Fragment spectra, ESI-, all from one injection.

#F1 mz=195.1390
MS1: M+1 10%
109.066, 1 <C7H9O- (C5H10O lost)>
123.082, 1 <C8H11O- (C4H8O lost)>
125.843, 1
131.965, 1
160.842, 1
163.161, 1
167.144, 5 <C11H19O- (CO lost)>
179.108, 1 <C11H15O2- (CH4 lost)>
195.139, 100 <C12H19O2- (precursor)>
Best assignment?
Composition C12H19O2-; not identified further. (p = 0.95). RT = 245 s

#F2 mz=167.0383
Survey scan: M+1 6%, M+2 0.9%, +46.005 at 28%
65.929, 1
66.908, 1
79.957, 18
80.965, 2 <HO3S- (C5H10O lost)>
92.031, 1
96.960, 2 <HO4S- (C5H10 lost)>
108.997, 10 <C2H5O3S- (C3H6O lost)>
114.903, 1
167.038, 100 <C5H11O4S- (precursor)>
Identity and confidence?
Likely formula C5H12O4S ([M-H]-, ion C5H11O4S-). (p = 0.93). RT = 250 s

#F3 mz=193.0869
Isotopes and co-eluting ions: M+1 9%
73.926, 1
80.965, 2
108.132, 1
120.058, 11 <C8H8O-•>
121.066, 11 <C8H9O- (C3H4O2 lost)>
156.158, 1
164.048, 10 <C9H8O3-•>
165.028, 1
165.056, 30 <C9H9O3- (C2H4 lost)>
193.087, 100 <C11H13O3- (precursor)>
What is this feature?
Likely formula C11H14O3 ([M-H]-, ion C11H13O3-). Likely class: Benzene and substituted derivatives. (p = 0.99). RT = 253 s

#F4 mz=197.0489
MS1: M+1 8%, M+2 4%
73.029, 2 <C3H5O2->
78.111, 1
79.957, 9
94.981, 14 <CH3O3S->
111.008, 1 <C5H3O3- (CH10O2S lost)>
123.057, 1
137.928, 1
165.023, 1 <C5H9O4S- (CH4O lost)>
181.005, 1
197.049, 100 <C6H13O5S- (precursor)>
What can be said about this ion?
Likely formula C6H14O5S ([M-H]-, ion C6H13O5S-). (p = 0.92). RT = 258 s

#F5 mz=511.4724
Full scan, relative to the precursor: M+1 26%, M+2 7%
83.120, 4
84.121, 4
89.086, 3
255.233, 100 <C16H31O2->
383.396, 5
384.655, 5
Which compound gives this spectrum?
Composition C32H63O4-; not identified further. (p = 0.93). RT = 294 s

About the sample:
Sample origin: Mus musculus
Mass spectrometer: Thermo Exactive Plus Orbitrap
Genotype: wild type
Time: 9 h
Material: bone marrow-derived macrophages
Method: HILIC, negative mode
Treatment: cystine starvation plus LPS
This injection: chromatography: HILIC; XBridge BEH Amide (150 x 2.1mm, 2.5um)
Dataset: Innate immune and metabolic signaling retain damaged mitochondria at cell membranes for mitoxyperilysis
